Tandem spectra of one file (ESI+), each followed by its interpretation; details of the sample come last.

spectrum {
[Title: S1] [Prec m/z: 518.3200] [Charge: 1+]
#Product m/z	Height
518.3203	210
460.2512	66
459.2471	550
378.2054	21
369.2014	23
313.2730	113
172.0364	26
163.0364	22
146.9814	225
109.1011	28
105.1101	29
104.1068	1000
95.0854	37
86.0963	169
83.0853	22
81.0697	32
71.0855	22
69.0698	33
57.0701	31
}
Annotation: [M+Na]+ of LPC 16:0, C24H50NO7P; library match, given at the level the spectrum supports. Class: lysophosphatidylcholine. It comes off at 388 s.
Peaks:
- 57.0701 = C4H9+
- 69.0698 = C5H9+
- 71.0855 = C5H11+
- 81.0697 = C6H9+
- 83.0853 = C6H11+
- 86.0963 = C5H12N+
- 95.0854 = C7H11+
- 104.1068 = C5H14NO+
- 109.1011 = C8H13+
- 146.9814 = C2H5NaO4P+
- 313.2730 = C19H37O3+
- 459.2471 = C21H41NaO7P+ (C3H9N lost)
- 518.3203 = C24H50NNaO7P+ precursor

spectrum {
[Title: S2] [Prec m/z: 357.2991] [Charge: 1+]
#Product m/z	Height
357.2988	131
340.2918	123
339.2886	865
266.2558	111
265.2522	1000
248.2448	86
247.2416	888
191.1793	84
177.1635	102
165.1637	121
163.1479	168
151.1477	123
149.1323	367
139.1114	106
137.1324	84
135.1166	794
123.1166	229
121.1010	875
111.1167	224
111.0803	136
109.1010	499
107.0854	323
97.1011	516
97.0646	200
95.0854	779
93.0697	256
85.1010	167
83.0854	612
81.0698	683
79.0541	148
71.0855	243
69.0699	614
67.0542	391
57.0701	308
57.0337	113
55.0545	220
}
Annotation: C21H40O4, seen as [M+H]+: MG 18:1. (monoacylglycerol). It comes off at 384 s.
Peaks:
- 55.0545 = C4H7+
- 57.0337 = C3H5O+
- 57.0701 = C4H9+
- 67.0542 = C5H7+
- 69.0699 = C5H9+
- 71.0855 = C5H11+
- 79.0541 = C6H7+
- 81.0698 = C6H9+
- 83.0854 = C6H11+
- 85.1010 = C6H13+
- 93.0697 = C7H9+
- 95.0854 = C7H11+
- 97.0646 = C6H9O+
- 97.1011 = C7H13+
- 107.0854 = C8H11+
- 109.1010 = C8H13+
- 111.0803 = C7H11O+
- 111.1167 = C8H15+
- 123.1166 = C9H15+
- 135.1166 = C10H15+
- 137.1324 = C10H17+
- 139.1114 = C9H15O+
- 149.1323 = C11H17+
- 151.1477 = C11H19+
- 163.1479 = C12H19+
- 165.1637 = C12H21+
- 177.1635 = C13H21+
- 191.1793 = C14H23+
- 247.2416 = C18H31+
- 265.2522 = C18H33O+ (C3H8O3 lost)
- 339.2886 = C21H39O3+ (H2O lost)
- 357.2988 = C21H41O4+ precursor

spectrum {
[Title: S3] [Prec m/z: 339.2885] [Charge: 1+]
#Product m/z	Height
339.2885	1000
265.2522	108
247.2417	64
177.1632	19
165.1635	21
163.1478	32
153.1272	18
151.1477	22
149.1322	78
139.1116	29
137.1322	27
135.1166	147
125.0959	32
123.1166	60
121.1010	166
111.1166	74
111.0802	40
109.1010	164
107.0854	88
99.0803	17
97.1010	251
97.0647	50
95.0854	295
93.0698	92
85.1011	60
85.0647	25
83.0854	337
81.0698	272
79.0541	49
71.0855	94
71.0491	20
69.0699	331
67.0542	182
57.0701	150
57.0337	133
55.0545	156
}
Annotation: The ion is C21H39O3+. Likely class: Glycerolipids. It comes off at 384 s.
Peaks:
- 55.0545 = C4H7+
- 57.0337 = C3H5O+
- 57.0701 = C4H9+
- 67.0542 = C5H7+
- 69.0699 = C5H9+
- 71.0491 = C4H7O+
- 71.0855 = C5H11+
- 79.0541 = C6H7+
- 81.0698 = C6H9+
- 83.0854 = C6H11+
- 85.0647 = C5H9O+
- 85.1011 = C6H13+
- 93.0698 = C7H9+
- 95.0854 = C7H11+
- 97.0647 = C6H9O+
- 97.1010 = C7H13+
- 99.0803 = C6H11O+
- 107.0854 = C8H11+
- 109.1010 = C8H13+
- 111.0802 = C7H11O+
- 111.1166 = C8H15+
- 123.1166 = C9H15+
- 125.0959 = C8H13O+
- 135.1166 = C10H15+
- 137.1322 = C10H17+
- 139.1116 = C9H15O+
- 149.1322 = C11H17+
- 151.1477 = C11H19+
- 153.1272 = C10H17O+
- 163.1478 = C12H19+
- 165.1635 = C12H21+
- 177.1632 = C13H21+
- 247.2417 = C18H31+ (C3H8O3 lost)
- 265.2522 = C18H33O+ (C3H6O2 lost)
- 339.2885 = C21H39O3+ precursor

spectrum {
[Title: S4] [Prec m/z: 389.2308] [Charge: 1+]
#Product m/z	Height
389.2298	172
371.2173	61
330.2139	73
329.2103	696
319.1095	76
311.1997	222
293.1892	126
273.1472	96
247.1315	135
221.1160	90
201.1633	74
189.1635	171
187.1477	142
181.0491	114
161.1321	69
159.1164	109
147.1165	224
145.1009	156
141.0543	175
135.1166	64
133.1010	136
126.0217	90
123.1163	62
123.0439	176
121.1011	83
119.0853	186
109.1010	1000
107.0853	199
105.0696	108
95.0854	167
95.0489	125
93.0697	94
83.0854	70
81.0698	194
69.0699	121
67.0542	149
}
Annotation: The ion is C23H33O5+. Likely class: Prenol lipids. It comes off at 390 s.
Peaks:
- 67.0542 = C5H7+
- 69.0699 = C5H9+
- 81.0698 = C6H9+
- 83.0854 = C6H11+
- 93.0697 = C7H9+
- 95.0489 = C6H7O+
- 95.0854 = C7H11+
- 105.0696 = C8H9+
- 107.0853 = C8H11+
- 109.1010 = C8H13+
- 119.0853 = C9H11+
- 123.0439 = C7H7O2+
- 123.1163 = C9H15+
- 135.1166 = C10H15+
- 141.0543 = C7H9O3+
- 145.1009 = C11H13+
- 159.1164 = C12H15+
- 161.1321 = C12H17+
- 181.0491 = C9H9O4+
- 187.1477 = C14H19+
- 189.1635 = C14H21+
- 201.1633 = C15H21+
- 221.1160 = C13H17O3+
- 247.1315 = C15H19O3+
- 273.1472 = C17H21O3+
- 293.1892 = C21H25O+ (C2H8O4 lost)
- 311.1997 = C21H27O2+ (C2H6O3 lost)
- 329.2103 = C21H29O3+ (C2H4O2 lost)
- 389.2298 = C23H33O5+ precursor

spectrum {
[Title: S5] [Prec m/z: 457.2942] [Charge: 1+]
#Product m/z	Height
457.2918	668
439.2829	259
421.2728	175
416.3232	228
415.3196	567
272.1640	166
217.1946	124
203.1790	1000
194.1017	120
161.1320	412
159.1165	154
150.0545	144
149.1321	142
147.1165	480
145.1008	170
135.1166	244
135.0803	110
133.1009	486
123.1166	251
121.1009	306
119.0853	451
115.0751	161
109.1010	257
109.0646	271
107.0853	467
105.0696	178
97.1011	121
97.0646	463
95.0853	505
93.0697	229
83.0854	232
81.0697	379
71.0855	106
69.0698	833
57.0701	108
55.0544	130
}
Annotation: The ion is C28H41O5+. It comes off at 389 s.
Peaks:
- 55.0544 = C4H7+
- 57.0701 = C4H9+
- 69.0698 = C5H9+
- 71.0855 = C5H11+
- 81.0697 = C6H9+
- 83.0854 = C6H11+
- 93.0697 = C7H9+
- 95.0853 = C7H11+
- 97.0646 = C6H9O+
- 97.1011 = C7H13+
- 105.0696 = C8H9+
- 107.0853 = C8H11+
- 109.0646 = C7H9O+
- 109.1010 = C8H13+
- 115.0751 = C6H11O2+
- 119.0853 = C9H11+
- 123.1166 = C9H15+
- 135.0803 = C9H11O+
- 135.1166 = C10H15+
- 145.1008 = C11H13+
- 149.1321 = C11H17+
- 159.1165 = C12H15+
- 161.1320 = C12H17+
- 203.1790 = C15H23+
- 217.1946 = C16H25+
- 421.2728 = C28H37O3+ (2 H2O lost)
- 439.2829 = C28H39O4+ (H2O lost)
- 457.2918 = C28H41O5+ precursor

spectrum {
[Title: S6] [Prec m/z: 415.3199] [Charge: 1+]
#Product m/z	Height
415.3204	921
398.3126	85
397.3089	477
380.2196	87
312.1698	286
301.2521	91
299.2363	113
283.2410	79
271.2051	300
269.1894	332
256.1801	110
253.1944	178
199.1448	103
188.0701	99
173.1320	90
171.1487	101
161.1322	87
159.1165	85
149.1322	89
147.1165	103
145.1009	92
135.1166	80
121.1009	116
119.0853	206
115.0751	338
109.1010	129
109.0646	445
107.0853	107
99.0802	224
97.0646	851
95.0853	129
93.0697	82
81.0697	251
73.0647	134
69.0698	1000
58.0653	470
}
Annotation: The ion is C27H43O3+. Likely class: Steroids and steroid derivatives. It comes off at 389 s.
Peaks:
- 69.0698 = C5H9+
- 73.0647 = C4H9O+
- 81.0697 = C6H9+
- 93.0697 = C7H9+
- 95.0853 = C7H11+
- 97.0646 = C6H9O+
- 99.0802 = C6H11O+
- 107.0853 = C8H11+
- 109.0646 = C7H9O+
- 109.1010 = C8H13+
- 115.0751 = C6H11O2+
- 119.0853 = C9H11+
- 135.1166 = C10H15+
- 145.1009 = C11H13+
- 149.1322 = C11H17+
- 159.1165 = C12H15+
- 161.1322 = C12H17+
- 173.1320 = C13H17+
- 253.1944 = C19H25+
- 269.1894 = C19H25O+
- 271.2051 = C19H27O+
- 283.2410 = C21H31+
- 299.2363 = C21H31O+
- 301.2521 = C21H33O+
- 397.3089 = C27H41O2+ (H2O lost)
- 415.3204 = C27H43O3+ precursor

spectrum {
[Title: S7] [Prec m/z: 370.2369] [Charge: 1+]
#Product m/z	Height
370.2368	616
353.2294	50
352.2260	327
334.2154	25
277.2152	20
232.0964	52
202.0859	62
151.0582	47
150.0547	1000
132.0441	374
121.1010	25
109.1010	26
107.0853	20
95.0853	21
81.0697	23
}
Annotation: The ion is C23H32NO3+. It comes off at 387 s.
Peaks:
- 132.0441 = C8H6NO+
- 150.0547 = C8H8NO2+
- 202.0859 = C12H12NO2+
- 232.0964 = C13H14NO3+
- 352.2260 = C23H30NO2+ (H2O lost)
- 370.2368 = C23H32NO3+ precursor

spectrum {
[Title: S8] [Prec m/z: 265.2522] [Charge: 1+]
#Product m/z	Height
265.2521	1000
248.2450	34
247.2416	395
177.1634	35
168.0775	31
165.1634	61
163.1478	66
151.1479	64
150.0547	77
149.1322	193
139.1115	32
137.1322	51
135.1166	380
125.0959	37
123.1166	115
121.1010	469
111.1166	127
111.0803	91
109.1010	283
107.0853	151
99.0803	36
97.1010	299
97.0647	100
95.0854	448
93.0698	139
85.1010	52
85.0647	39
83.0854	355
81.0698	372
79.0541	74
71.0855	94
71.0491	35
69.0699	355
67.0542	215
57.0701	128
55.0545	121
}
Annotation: The ion is C18H33O+. Likely class: Fatty Acyls. It comes off at 385 s.
Peaks:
- 55.0545 = C4H7+
- 57.0701 = C4H9+
- 67.0542 = C5H7+
- 69.0699 = C5H9+
- 71.0491 = C4H7O+
- 71.0855 = C5H11+
- 79.0541 = C6H7+
- 81.0698 = C6H9+
- 83.0854 = C6H11+
- 85.0647 = C5H9O+
- 85.1010 = C6H13+
- 93.0698 = C7H9+
- 95.0854 = C7H11+
- 97.0647 = C6H9O+
- 97.1010 = C7H13+
- 99.0803 = C6H11O+
- 107.0853 = C8H11+
- 109.1010 = C8H13+
- 111.0803 = C7H11O+
- 111.1166 = C8H15+
- 123.1166 = C9H15+
- 125.0959 = C8H13O+
- 135.1166 = C10H15+
- 137.1322 = C10H17+
- 139.1115 = C9H15O+
- 149.1322 = C11H17+
- 151.1479 = C11H19+
- 163.1478 = C12H19+
- 165.1634 = C12H21+
- 177.1634 = C13H21+ (C5H12O lost)
- 247.2416 = C18H31+ (H2O lost)
- 265.2521 = C18H33O+ precursor

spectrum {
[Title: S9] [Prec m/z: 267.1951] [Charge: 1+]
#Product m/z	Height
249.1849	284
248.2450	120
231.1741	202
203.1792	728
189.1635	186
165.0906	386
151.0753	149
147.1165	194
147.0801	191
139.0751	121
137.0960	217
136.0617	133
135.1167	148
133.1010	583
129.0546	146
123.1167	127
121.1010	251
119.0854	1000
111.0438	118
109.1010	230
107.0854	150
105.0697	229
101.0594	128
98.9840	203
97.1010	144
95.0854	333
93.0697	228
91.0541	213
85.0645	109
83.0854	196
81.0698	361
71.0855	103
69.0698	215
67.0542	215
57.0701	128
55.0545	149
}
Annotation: The ion is C16H27O3+. It comes off at 393 s.
Peaks:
- 55.0545 = C4H7+
- 57.0701 = C4H9+
- 67.0542 = C5H7+
- 69.0698 = C5H9+
- 71.0855 = C5H11+
- 81.0698 = C6H9+
- 83.0854 = C6H11+
- 85.0645 = C5H9O+
- 91.0541 = C7H7+
- 93.0697 = C7H9+
- 95.0854 = C7H11+
- 97.1010 = C7H13+
- 101.0594 = C5H9O2+
- 105.0697 = C8H9+
- 107.0854 = C8H11+
- 109.1010 = C8H13+
- 111.0438 = C6H7O2+
- 119.0854 = C9H11+
- 123.1167 = C9H15+
- 129.0546 = C6H9O3+
- 135.1167 = C10H15+
- 137.0960 = C9H13O+
- 139.0751 = C8H11O2+
- 151.0753 = C9H11O2+
- 165.0906 = C10H13O2+
- 189.1635 = C14H21+ (C2H6O3 lost)
- 203.1792 = C15H23+ (CH2O2 + H2O lost)
- 231.1741 = C16H23O+ (2 H2O lost)
- 249.1849 = C16H25O2+ (H2O lost)

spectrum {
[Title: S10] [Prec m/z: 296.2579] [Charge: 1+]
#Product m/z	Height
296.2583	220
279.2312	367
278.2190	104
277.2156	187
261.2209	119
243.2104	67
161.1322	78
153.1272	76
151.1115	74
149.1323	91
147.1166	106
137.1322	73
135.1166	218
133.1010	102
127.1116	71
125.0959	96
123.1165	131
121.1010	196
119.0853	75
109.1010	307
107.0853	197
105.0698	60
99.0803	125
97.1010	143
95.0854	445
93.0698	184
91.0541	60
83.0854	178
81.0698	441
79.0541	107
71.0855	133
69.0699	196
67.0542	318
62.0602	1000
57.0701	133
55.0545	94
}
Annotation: [M+H]+ of NAE 16:2, C18H33NO2 (rule-based lipid annotation). It comes off at 387 s.
Peaks:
- 55.0545 = C4H7+
- 57.0701 = C4H9+
- 62.0602 = C2H8NO+
- 67.0542 = C5H7+
- 69.0699 = C5H9+
- 71.0855 = C5H11+
- 79.0541 = C6H7+
- 81.0698 = C6H9+
- 83.0854 = C6H11+
- 91.0541 = C7H7+
- 93.0698 = C7H9+
- 95.0854 = C7H11+
- 97.1010 = C7H13+
- 99.0803 = C6H11O+
- 105.0698 = C8H9+
- 107.0853 = C8H11+
- 109.1010 = C8H13+
- 119.0853 = C9H11+
- 123.1165 = C9H15+
- 125.0959 = C8H13O+
- 127.1116 = C8H15O+
- 135.1166 = C10H15+
- 137.1322 = C10H17+
- 149.1323 = C11H17+
- 151.1115 = C10H15O+
- 153.1272 = C10H17O+
- 161.1322 = C12H17+
- 243.2104 = C18H27+ (2 H2O + NH3 lost)
- 261.2209 = C18H29O+ (H2O + NH3 lost)
- 279.2312 = C18H31O2+ (NH3 lost)
- 296.2583 = C18H34NO2+ precursor

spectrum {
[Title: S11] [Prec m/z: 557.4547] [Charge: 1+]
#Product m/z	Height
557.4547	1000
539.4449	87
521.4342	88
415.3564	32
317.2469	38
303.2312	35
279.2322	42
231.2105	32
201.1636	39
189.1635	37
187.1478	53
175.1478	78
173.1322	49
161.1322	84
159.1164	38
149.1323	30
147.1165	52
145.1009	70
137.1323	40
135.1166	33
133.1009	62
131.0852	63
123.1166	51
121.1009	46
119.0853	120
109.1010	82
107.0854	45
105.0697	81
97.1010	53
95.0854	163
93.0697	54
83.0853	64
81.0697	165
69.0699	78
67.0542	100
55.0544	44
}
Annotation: Tentative composition C36H61O4+. It comes off at 393 s.
Peaks:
- 55.0544 = C4H7+
- 67.0542 = C5H7+
- 69.0699 = C5H9+
- 81.0697 = C6H9+
- 83.0853 = C6H11+
- 93.0697 = C7H9+
- 95.0854 = C7H11+
- 97.1010 = C7H13+
- 105.0697 = C8H9+
- 107.0854 = C8H11+
- 109.1010 = C8H13+
- 119.0853 = C9H11+
- 123.1166 = C9H15+
- 131.0852 = C10H11+
- 135.1166 = C10H15+
- 137.1323 = C10H17+
- 145.1009 = C11H13+
- 149.1323 = C11H17+
- 159.1164 = C12H15+
- 161.1322 = C12H17+
- 173.1322 = C13H17+
- 175.1478 = C13H19+
- 187.1478 = C14H19+
- 189.1635 = C14H21+
- 201.1636 = C15H21+
- 231.2105 = C17H27+
- 279.2322 = C18H31O2+
- 303.2312 = C20H31O2+
- 317.2469 = C21H33O2+
- 415.3564 = C28H47O2+
- 521.4342 = C36H57O2+ (2 H2O lost)
- 539.4449 = C36H59O3+ (H2O lost)
- 557.4547 = C36H61O4+ precursor

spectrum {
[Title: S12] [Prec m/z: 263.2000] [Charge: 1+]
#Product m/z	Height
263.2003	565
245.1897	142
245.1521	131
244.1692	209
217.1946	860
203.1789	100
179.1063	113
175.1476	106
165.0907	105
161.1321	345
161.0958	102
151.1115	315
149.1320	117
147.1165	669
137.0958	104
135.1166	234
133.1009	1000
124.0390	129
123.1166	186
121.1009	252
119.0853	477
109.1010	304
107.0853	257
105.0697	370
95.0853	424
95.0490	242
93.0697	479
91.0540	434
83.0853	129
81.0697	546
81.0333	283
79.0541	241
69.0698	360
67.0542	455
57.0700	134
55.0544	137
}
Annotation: The ion is C17H27O2+. It comes off at 388 s.
Peaks:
- 55.0544 = C4H7+
- 57.0700 = C4H9+
- 67.0542 = C5H7+
- 69.0698 = C5H9+
- 79.0541 = C6H7+
- 81.0333 = C5H5O+
- 81.0697 = C6H9+
- 83.0853 = C6H11+
- 91.0540 = C7H7+
- 93.0697 = C7H9+
- 95.0490 = C6H7O+
- 95.0853 = C7H11+
- 105.0697 = C8H9+
- 107.0853 = C8H11+
- 109.1010 = C8H13+
- 119.0853 = C9H11+
- 123.1166 = C9H15+
- 135.1166 = C10H15+
- 137.0958 = C9H13O+
- 149.1320 = C11H17+
- 151.1115 = C10H15O+
- 161.0958 = C11H13O+
- 161.1321 = C12H17+
- 165.0907 = C10H13O2+ (C7H14 lost)
- 175.1476 = C13H19+ (C4H8O2 lost)
- 179.1063 = C11H15O2+ (C6H12 lost)
- 203.1789 = C15H23+ (C2H4O2 lost)
- 217.1946 = C16H25+ (CH2O2 lost)
- 245.1897 = C17H25O+ (H2O lost)
- 263.2003 = C17H27O2+ precursor

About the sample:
Sample origin: Alternaria
Mass spectrometer: Q Exactive
Study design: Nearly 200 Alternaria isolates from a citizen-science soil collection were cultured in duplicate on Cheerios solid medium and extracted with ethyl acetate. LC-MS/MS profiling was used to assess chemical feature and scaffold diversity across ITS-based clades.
Extract: ethyl acetate
Material: fungal culture extract
Method: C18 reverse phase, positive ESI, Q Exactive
Time: 3 weeks
Data set: Chemical and Genetic Fungal Diversity
